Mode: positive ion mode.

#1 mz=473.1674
158.996	44
222.076	44	C11H12NO4+
240.007	44
269.128	125	C16H17N2O2+
309.123	70	C18H17N2O3+ loss of C4H8N2O5
315.133	463	C17H19N2O4+ loss of C5H6N2O4
365.119	53
382.139	179	C20H20N3O5+ loss of C2H5NO3
383.123	645	C20H19N2O6+ loss of C2H6N2O2
388.714	58
410.136	193	C21H20N3O6+ loss of CH5NO2
411.119	100	C21H19N2O7+ loss of CH6N2O
428.145	999	C21H22N3O7+ loss of CH3NO
428.200	37
438.129	69	C22H20N3O7+ loss of H2O + NH3
456.140	74	C22H22N3O8+ loss of NH3
473.166	183	C22H25N4O8+ (precursor)
Assignment: C22H25N4O8+; most likely C22H24N4O8 as [M+H]+. No structure assigned. Eluted at 3.2 min.
Chance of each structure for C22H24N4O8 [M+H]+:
16% NC(=O)C(O)C1NC(=O)C(N)Cc2ccc(O)c(c2)Oc2cccc(c2)CC(C(=O)O)NC1=O
12% NC(=O)C(O)C1N=C(O)C(N)Cc2ccc(O)c(c2)Oc2ccc(cc2)CC(C(=O)O)N=C1O
72% none of these

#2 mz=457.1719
69.077	21
82.877	23
107.015	22
269.128	321	C16H17N2O2+ loss of C6H8N2O5
315.134	340	C17H19N2O4+ loss of C5H6N2O3
321.124	28
325.115	48	C13H17N4O6+ loss of C9H8O
340.164	34
349.118	70	C20H17N2O4+ loss of C2H8N2O3
351.133	31
353.111	67
358.108	21
366.142	51
367.130	114	C20H19N2O5+ loss of C2H6N2O2
377.111	51	C16H17N4O7+ loss of C6H8
394.138	118	C21H20N3O5+ loss of CH5NO2
395.124	666	C21H19N2O6+ loss of CH6N2O
405.106	33
412.150	999	C21H22N3O6+ loss of CH3NO
423.118	98
440.145	160	C22H22N3O7+ loss of NH3
457.170	182	C22H25N4O7+ (precursor)
Assignment: Composition C22H25N4O7+; not identified further. Class: Carboxylic acids and derivatives. Eluted at 3.3 min.

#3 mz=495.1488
96.885	25
171.036	27
190.788	28
291.110	49
328.911	29
337.116	39
394.137	66	C19H21N3NaO5+ loss of C3H3NO3
422.132	779	C20H21N3NaO6+ loss of C2H3NO2
450.128	59	C21H21N3NaO7+ loss of CH3NO
467.155	125	C21H24N4NaO7+ loss of CO
495.148	999	C22H24N4NaO8+ (precursor)
Assignment: C22H24N4NaO8+; most likely C22H24N4O8 as [M+Na]+. No structure assigned. Class: Carboxylic acids and derivatives. Eluted at 3.2 min.
Chance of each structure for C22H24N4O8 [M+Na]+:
27% NC(=O)C(O)C1NC(=O)C(N)Cc2ccc(O)c(c2)Oc2cccc(c2)CC(C(=O)O)NC1=O
4% NC(=O)C(O)C1N=C(O)C(N)Cc2ccc(O)c(c2)Oc2ccc(cc2)CC(C(=O)O)N=C1O
69% none of these

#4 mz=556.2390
119.049	133	C8H7O+
131.049	119	C9H7O+
137.060	999	C8H9O2+
147.045	101	C9H7O2+
151.075	196	C9H11O2+
157.064	51	C11H9O+
161.060	186	C10H9O2+
163.075	310	C10H11O2+
175.075	501	C11H11O2+
179.070	353	C10H11O3+
187.075	249	C12H11O2+
189.091	260	C12H13O2+
193.086	180	C11H13O3+
205.086	140	C12H13O3+
217.086	75	C13H13O3+
279.101	95	C18H15O3+
291.101	118	C19H15O3+
309.112	158
311.128	315
323.127	134
341.138	236
347.149	163	C19H23O6+
Assignment: COc1cc(C(O)C2COC(c3ccc(OC4OC(CO)C(O)C(O)C4O)c(OC)c3)C2CO)ccc1O or a close isomer (C26H34O12, [M+NH4]+). Class: Lignan glycosides. Eluted at 3.9 min.
Chance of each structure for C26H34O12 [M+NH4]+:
8% olivil 4-O-glucopyranoside, COc1cc(CC2(O)COC(c3ccc(OC4OC(CO)C(O)C(O)C4O)c(OC)c3)C2CO)ccc1O
8% COc1cc(C(O)C2COC(c3ccc(OC4OC(CO)C(O)C(O)C4O)c(OC)c3)C2CO)ccc1O
6% Olivil 4'-O-glucoside, COc1cc(C2OCC(O)(Cc3ccc(OC4OC(CO)C(O)C(O)C4O)c(OC)c3)C2CO)ccc1O
5% COc1cc2c(cc1O)CC(O)(CO)C(CO)C2c1ccc(OC2OC(CO)C(O)C(O)C2O)c(OC)c1
4% Tanegoside (Not validated), COc1cc(C2OCC(C(OC3OC(CO)C(O)C(O)C3O)c3ccc(O)c(OC)c3)C2CO)ccc1O
69% none of these

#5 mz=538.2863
69.034	52	C4H5O+
87.045	86	C4H7O2+
97.029	51	C5H5O2+
100.907	34
109.065	36
109.102	48	C8H13+
115.039	143	C5H7O3+
121.102	41	C9H13+
123.117	213	C9H15+
133.049	157	C5H9O4+
133.101	99	C10H13+
139.112	115	C9H15O+
147.117	74	C11H15+
151.112	140	C10H15O+
153.091	62	C9H13O2+
165.127	80	C11H17O+
167.106	166	C10H15O2+
173.132	83	C13H17+
191.143	154	C13H19O+
209.154	317	C13H21O2+
227.164	999	C13H23O3+
341.194	37
Assignment: C24H44NO12+; most likely C24H40O12 as [M+NH4]+. No structure assigned. Eluted at 3.8 min.

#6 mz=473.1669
269.128	70	C16H17N2O2+
298.107	39
309.123	43	C18H17N2O3+ loss of C4H8N2O5
315.134	410	C17H19N2O4+ loss of C5H6N2O4
325.119	54	C18H17N2O4+ loss of C4H8N2O4
337.119	53	C19H17N2O4+ loss of C3H8N2O4
353.116	35
354.146	36
355.129	45	C19H19N2O5+ loss of C3H6N2O3
364.134	27
365.113	39
382.140	203	C20H20N3O5+ loss of C2H5NO3
383.124	619	C20H19N2O6+ loss of C2H6N2O2
392.125	42	C21H18N3O5+ loss of CH7NO3
393.104	26
410.136	156	C21H20N3O6+ loss of CH5NO2
411.119	101	C21H19N2O7+ loss of CH6N2O
428.145	999	C21H22N3O7+ loss of CH3NO
438.129	48	C22H20N3O7+ loss of H2O + NH3
455.158	40
456.139	100	C22H22N3O8+ loss of NH3
473.168	188	C22H25N4O8+ (precursor)
Assignment: C22H25N4O8+; most likely C22H24N4O8 as [M+H]+. No structure assigned. Class: Carboxylic acids and derivatives. Eluted at 2.0 min.
Chance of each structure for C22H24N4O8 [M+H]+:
20% NC(=O)C(O)C1NC(=O)C(N)Cc2ccc(O)c(c2)Oc2cccc(c2)CC(C(=O)O)NC1=O
12% NC(=O)C(O)C1N=C(O)C(N)Cc2ccc(O)c(c2)Oc2ccc(cc2)CC(C(=O)O)N=C1O
68% none of these

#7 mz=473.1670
269.128	118	C16H17N2O2+
270.112	26
309.122	35
311.139	44	C18H19N2O3+ loss of C4H6N2O5
315.133	334	C17H19N2O4+ loss of C5H6N2O4
325.118	56	C18H17N2O4+ loss of C4H8N2O4
337.117	43	C19H17N2O4+ loss of C3H8N2O4
353.113	39
354.144	61	C19H20N3O4+ loss of C3H5NO4
355.129	34
365.115	30
382.140	182	C20H20N3O5+ loss of C2H5NO3
383.123	585	C20H19N2O6+ loss of C2H6N2O2
392.120	29
393.109	28
400.151	30
410.135	151	C21H20N3O6+ loss of CH5NO2
411.119	100	C21H19N2O7+ loss of CH6N2O
428.145	999	C21H22N3O7+ loss of CH3NO
438.129	36
456.140	72	C22H22N3O8+ loss of NH3
473.167	211	C22H25N4O8+ (precursor)
Assignment: C22H25N4O8+; most likely C22H24N4O8 as [M+H]+. No structure assigned. Class: Carboxylic acids and derivatives. Eluted at 2.0 min.
Chance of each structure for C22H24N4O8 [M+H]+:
20% NC(=O)C(O)C1NC(=O)C(N)Cc2ccc(O)c(c2)Oc2cccc(c2)CC(C(=O)O)NC1=O
12% NC(=O)C(O)C1N=C(O)C(N)Cc2ccc(O)c(c2)Oc2ccc(cc2)CC(C(=O)O)N=C1O
68% none of these

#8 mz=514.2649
111.977	26
122.097	29
129.825	26
140.159	25
148.179	28
256.801	25
261.010	29
316.188	63
334.201	53	C19H28NO4+ loss of C6H12O6
352.212	999	C19H30NO5+ loss of C6H10O5
429.210	114
496.255	35
514.265	637	C25H40NO10+ (precursor)
Assignment: C25H40NO10+; most likely C25H39NO10 as [M+H]+. No structure assigned. Eluted at 2.0 min.

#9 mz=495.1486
171.038	23
291.110	22
337.115	65
394.138	75
422.132	834	C20H21N3NaO6+ loss of C2H3NO2
450.126	49	C21H21N3NaO7+ loss of CH3NO
467.154	137	C21H24N4NaO7+ loss of CO
477.139	19
495.148	999	C22H24N4NaO8+ (precursor)
Assignment: C22H24N4NaO8+; most likely C22H24N4O8 as [M+Na]+. No structure assigned. Eluted at 3.2 min.
Chance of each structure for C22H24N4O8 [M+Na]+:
27% NC(=O)C(O)C1NC(=O)C(N)Cc2ccc(O)c(c2)Oc2cccc(c2)CC(C(=O)O)NC1=O
4% NC(=O)C(O)C1N=C(O)C(N)Cc2ccc(O)c(c2)Oc2ccc(cc2)CC(C(=O)O)N=C1O
69% none of these

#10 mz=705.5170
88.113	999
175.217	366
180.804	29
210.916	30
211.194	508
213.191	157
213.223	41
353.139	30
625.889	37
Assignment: Unknown. Eluted at 2.0 min.

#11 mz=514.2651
85.029	38
90.019	41	C2H4NO3+
188.061	41
260.164	60	C16H22NO2+
269.830	41
278.074	48
316.191	135	C19H26NO3+ loss of C6H14O7
334.200	460	C19H28NO4+ loss of C6H12O6
352.212	999	C19H30NO5+ loss of C6H10O5
496.253	87	C25H38NO9+ loss of H2O
514.266	350	C25H40NO10+ (precursor)
Assignment: Composition C25H40NO10+; not identified further. Eluted at 3.7 min.

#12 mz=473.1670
122.932	24
257.863	28
269.130	91	C16H17N2O2+
281.713	28
298.110	42
315.134	389	C17H19N2O4+ loss of C5H6N2O4
325.120	31
327.135	26
337.119	38
353.115	54	C19H17N2O5+ loss of C3H8N2O3
365.114	59	C20H17N2O5+ loss of C2H8N2O3
382.141	220	C20H20N3O5+ loss of C2H5NO3
383.123	620	C20H19N2O6+ loss of C2H6N2O2
401.151	35
410.134	157	C21H20N3O6+ loss of CH5NO2
411.118	135	C21H19N2O7+ loss of CH6N2O
427.167	33
428.145	999	C21H22N3O7+ loss of CH3NO
438.128	53	C22H20N3O7+ loss of H2O + NH3
456.143	89	C22H22N3O8+ loss of NH3
473.169	256	C22H25N4O8+ (precursor)
Assignment: C22H25N4O8+; most likely C22H24N4O8 as [M+H]+. No structure assigned. Class: Carboxylic acids and derivatives. Eluted at 3.3 min.
Chance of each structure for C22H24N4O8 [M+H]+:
16% NC(=O)C(O)C1NC(=O)C(N)Cc2ccc(O)c(c2)Oc2cccc(c2)CC(C(=O)O)NC1=O
12% NC(=O)C(O)C1N=C(O)C(N)Cc2ccc(O)c(c2)Oc2ccc(cc2)CC(C(=O)O)N=C1O
72% none of these

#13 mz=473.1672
269.128	104	C16H17N2O2+
279.112	31
298.108	32
309.123	30
315.134	377	C17H19N2O4+ loss of C5H6N2O4
325.118	51	C18H17N2O4+ loss of C4H8N2O4
337.117	47
349.118	31
353.114	44	C19H17N2O5+ loss of C3H8N2O3
354.145	43	C19H20N3O4+ loss of C3H5NO4
355.129	33
365.113	35
382.140	214	C20H20N3O5+ loss of C2H5NO3
383.123	627	C20H19N2O6+ loss of C2H6N2O2
392.123	42	C21H18N3O5+ loss of CH7NO3
393.108	29
410.135	137	C21H20N3O6+ loss of CH5NO2
411.119	106	C21H19N2O7+ loss of CH6N2O
428.145	999	C21H22N3O7+ loss of CH3NO
438.131	37
456.139	84	C22H22N3O8+ loss of NH3
473.167	206	C22H25N4O8+ (precursor)
Assignment: C22H25N4O8+; most likely C22H24N4O8 as [M+H]+. No structure assigned. Class: Carboxylic acids and derivatives. Eluted at 3.3 min.
Chance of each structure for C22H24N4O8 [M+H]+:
16% NC(=O)C(O)C1NC(=O)C(N)Cc2ccc(O)c(c2)Oc2cccc(c2)CC(C(=O)O)NC1=O
12% NC(=O)C(O)C1N=C(O)C(N)Cc2ccc(O)c(c2)Oc2ccc(cc2)CC(C(=O)O)N=C1O
72% none of these

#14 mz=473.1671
269.128	121	C16H17N2O2+
279.113	42	C17H15N2O2+ loss of C5H10N2O6
298.108	35
309.124	36
311.139	31
315.133	386	C17H19N2O4+ loss of C5H6N2O4
325.119	56	C18H17N2O4+ loss of C4H8N2O4
337.117	46	C19H17N2O4+ loss of C3H8N2O4
353.112	44	C19H17N2O5+ loss of C3H8N2O3
354.143	37
355.128	36
365.113	36
382.140	240	C20H20N3O5+ loss of C2H5NO3
383.123	630	C20H19N2O6+ loss of C2H6N2O2
392.123	28
410.134	147	C21H20N3O6+ loss of CH5NO2
411.119	95	C21H19N2O7+ loss of CH6N2O
428.145	999	C21H22N3O7+ loss of CH3NO
438.129	50	C22H20N3O7+ loss of H2O + NH3
455.156	31
456.140	79	C22H22N3O8+ loss of NH3
473.167	196	C22H25N4O8+ (precursor)
Assignment: C22H25N4O8+; most likely C22H24N4O8 as [M+H]+. No structure assigned. Class: Carboxylic acids and derivatives. Eluted at 3.2 min.
Chance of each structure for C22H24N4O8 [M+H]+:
16% NC(=O)C(O)C1NC(=O)C(N)Cc2ccc(O)c(c2)Oc2cccc(c2)CC(C(=O)O)NC1=O
12% NC(=O)C(O)C1N=C(O)C(N)Cc2ccc(O)c(c2)Oc2ccc(cc2)CC(C(=O)O)N=C1O
72% none of these

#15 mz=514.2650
145.050	21
278.175	70	C16H24NO3+
298.180	40
316.191	191	C19H26NO3+ loss of C6H14O7
334.201	287	C19H28NO4+ loss of C6H12O6
352.212	999	C19H30NO5+ loss of C6H10O5
496.252	50	C25H38NO9+ loss of H2O
514.265	480	C25H40NO10+ (precursor)
Assignment: Composition C25H40NO10+; not identified further. Eluted at 3.8 min.

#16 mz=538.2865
97.029	51	C5H5O2+
105.070	60	C8H9+
115.040	63	C5H7O3+
119.086	114	C9H11+
133.050	59	C5H9O4+
136.938	48
147.117	628	C11H15+
167.914	47
173.132	235	C13H17+
191.143	999	C13H19O+
209.154	185	C13H21O2+
227.164	78	C13H23O3+
495.563	54
Assignment: C24H44NO12+; most likely C24H40O12 as [M+NH4]+. No structure assigned. Eluted at 3.5 min.

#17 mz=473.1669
269.128	115	C16H17N2O2+
279.112	36
298.106	37
309.125	31
315.134	359	C17H19N2O4+ loss of C5H6N2O4
325.118	62	C18H17N2O4+ loss of C4H8N2O4
337.117	38
349.118	29
353.114	48	C19H17N2O5+ loss of C3H8N2O3
354.144	56	C19H20N3O4+ loss of C3H5NO4
355.129	44	C19H19N2O5+ loss of C3H6N2O3
365.112	41	C20H17N2O5+ loss of C2H8N2O3
382.139	194	C20H20N3O5+ loss of C2H5NO3
383.124	643	C20H19N2O6+ loss of C2H6N2O2
392.122	41
410.134	130	C21H20N3O6+ loss of CH5NO2
411.121	91	C21H19N2O7+ loss of CH6N2O
428.145	999	C21H22N3O7+ loss of CH3NO
438.129	48	C22H20N3O7+ loss of H2O + NH3
439.115	28
456.139	73	C22H22N3O8+ loss of NH3
473.167	209	C22H25N4O8+ (precursor)
Assignment: C22H25N4O8+; most likely C22H24N4O8 as [M+H]+. No structure assigned. Class: Carboxylic acids and derivatives. Eluted at 2.0 min.
Chance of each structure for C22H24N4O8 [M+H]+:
20% NC(=O)C(O)C1NC(=O)C(N)Cc2ccc(O)c(c2)Oc2cccc(c2)CC(C(=O)O)NC1=O
12% NC(=O)C(O)C1N=C(O)C(N)Cc2ccc(O)c(c2)Oc2ccc(cc2)CC(C(=O)O)N=C1O
68% none of these

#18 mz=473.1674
269.128	113	C16H17N2O2+
279.112	37
298.107	32
309.123	35
315.134	391	C17H19N2O4+ loss of C5H6N2O4
325.118	60	C18H17N2O4+ loss of C4H8N2O4
337.118	47	C19H17N2O4+ loss of C3H8N2O4
353.112	43	C19H17N2O5+ loss of C3H8N2O3
354.145	47	C19H20N3O4+ loss of C3H5NO4
355.129	35
365.113	36
382.140	203	C20H20N3O5+ loss of C2H5NO3
383.123	616	C20H19N2O6+ loss of C2H6N2O2
392.124	35
393.108	23
400.150	24
410.135	140	C21H20N3O6+ loss of CH5NO2
411.118	110	C21H19N2O7+ loss of CH6N2O
428.145	999	C21H22N3O7+ loss of CH3NO
438.129	43	C22H20N3O7+ loss of H2O + NH3
456.140	87	C22H22N3O8+ loss of NH3
473.166	215	C22H25N4O8+ (precursor)
Assignment: C22H25N4O8+; most likely C22H24N4O8 as [M+H]+. No structure assigned. Eluted at 3.2 min.
Chance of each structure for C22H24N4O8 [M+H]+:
16% NC(=O)C(O)C1NC(=O)C(N)Cc2ccc(O)c(c2)Oc2cccc(c2)CC(C(=O)O)NC1=O
12% NC(=O)C(O)C1N=C(O)C(N)Cc2ccc(O)c(c2)Oc2ccc(cc2)CC(C(=O)O)N=C1O
72% none of these

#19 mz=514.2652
85.029	20
334.200	103	C19H28NO4+ loss of C6H12O6
352.212	999	C19H30NO5+ loss of C6H10O5
354.851	21
429.212	31
514.265	819	C25H40NO10+ (precursor)
Assignment: C25H40NO10+; most likely C25H39NO10 as [M+H]+. No structure assigned. Eluted at 3.6 min.

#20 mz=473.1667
71.028	41
82.944	40
158.842	53
165.971	53
177.005	45
212.949	48
269.129	50	C16H17N2O2+
315.133	303	C17H19N2O4+ loss of C5H6N2O4
338.155	46
382.140	204	C20H20N3O5+ loss of C2H5NO3
383.124	500	C20H19N2O6+ loss of C2H6N2O2
410.134	88	C21H20N3O6+ loss of CH5NO2
411.120	63	C21H19N2O7+ loss of CH6N2O
428.145	999	C21H22N3O7+ loss of CH3NO
456.141	52	C22H22N3O8+ loss of NH3
473.168	166	C22H25N4O8+ (precursor)
Assignment: C22H25N4O8+; most likely C22H24N4O8 as [M+H]+. No structure assigned. Eluted at 2.0 min.
Chance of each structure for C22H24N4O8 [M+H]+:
19% NC(=O)C(O)C1NC(=O)C(N)Cc2ccc(O)c(c2)Oc2cccc(c2)CC(C(=O)O)NC1=O
12% NC(=O)C(O)C1N=C(O)C(N)Cc2ccc(O)c(c2)Oc2ccc(cc2)CC(C(=O)O)N=C1O
69% none of these

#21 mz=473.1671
77.064	57
178.922	85
219.018	73
223.131	63
248.803	65
269.128	108	C16H17N2O2+
300.932	87
315.134	385	C17H19N2O4+ loss of C5H6N2O4
382.140	200	C20H20N3O5+ loss of C2H5NO3
383.124	611	C20H19N2O6+ loss of C2H6N2O2
392.122	76
410.135	143	C21H20N3O6+ loss of CH5NO2
411.120	158	C21H19N2O7+ loss of CH6N2O
428.145	999	C21H22N3O7+ loss of CH3NO
473.169	213	C22H25N4O8+ (precursor)
Assignment: C22H25N4O8+; most likely C22H24N4O8 as [M+H]+. No structure assigned. Class: Carboxylic acids and derivatives. Eluted at 3.3 min.
Chance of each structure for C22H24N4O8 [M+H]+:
15% NC(=O)C(O)C1NC(=O)C(N)Cc2ccc(O)c(c2)Oc2cccc(c2)CC(C(=O)O)NC1=O
12% NC(=O)C(O)C1N=C(O)C(N)Cc2ccc(O)c(c2)Oc2ccc(cc2)CC(C(=O)O)N=C1O
73% none of these

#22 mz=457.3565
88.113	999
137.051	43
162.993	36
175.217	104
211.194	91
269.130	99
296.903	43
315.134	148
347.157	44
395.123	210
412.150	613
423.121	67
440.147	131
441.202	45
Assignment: Unassigned. Eluted at 2.0 min.

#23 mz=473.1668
240.102	29
269.129	114	C16H17N2O2+
279.114	29
309.123	28
315.134	360	C17H19N2O4+ loss of C5H6N2O4
325.116	60
337.117	46	C19H17N2O4+ loss of C3H8N2O4
349.117	42	C20H17N2O4+ loss of C2H8N2O4
353.112	47	C19H17N2O5+ loss of C3H8N2O3
354.145	51	C19H20N3O4+ loss of C3H5NO4
355.128	25
365.113	38
382.140	206	C20H20N3O5+ loss of C2H5NO3
383.123	588	C20H19N2O6+ loss of C2H6N2O2
392.124	33
400.150	32
410.134	147	C21H20N3O6+ loss of CH5NO2
411.118	105	C21H19N2O7+ loss of CH6N2O
428.145	999	C21H22N3O7+ loss of CH3NO
438.130	41	C22H20N3O7+ loss of H2O + NH3
456.139	94	C22H22N3O8+ loss of NH3
473.167	227	C22H25N4O8+ (precursor)
Assignment: C22H25N4O8+; most likely C22H24N4O8 as [M+H]+. No structure assigned. Class: Carboxylic acids and derivatives. Eluted at 2.0 min.
Chance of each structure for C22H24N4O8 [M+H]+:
20% NC(=O)C(O)C1NC(=O)C(N)Cc2ccc(O)c(c2)Oc2cccc(c2)CC(C(=O)O)NC1=O
12% NC(=O)C(O)C1N=C(O)C(N)Cc2ccc(O)c(c2)Oc2ccc(cc2)CC(C(=O)O)N=C1O
68% none of these

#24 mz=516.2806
85.029	30
95.103	25
227.082	24
253.270	23
318.207	93	C19H28NO3+ loss of C6H14O7
336.217	543	C19H30NO4+ loss of C6H12O6
354.227	999	C19H32NO5+ loss of C6H10O5
397.245	24
498.271	28
516.279	396	C25H42NO10+ (precursor)
Assignment: Composition C25H42NO10+; not identified further. Eluted at 3.7 min.

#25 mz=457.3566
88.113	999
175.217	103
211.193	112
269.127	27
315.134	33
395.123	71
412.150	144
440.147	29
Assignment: Unknown. Eluted at 2.0 min.

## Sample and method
Source: Malvaviscus arboreus
Mass spectrometer: Orbitrap Fusion
Setting: botanical garden, adult live plants
Material: leaf
Study: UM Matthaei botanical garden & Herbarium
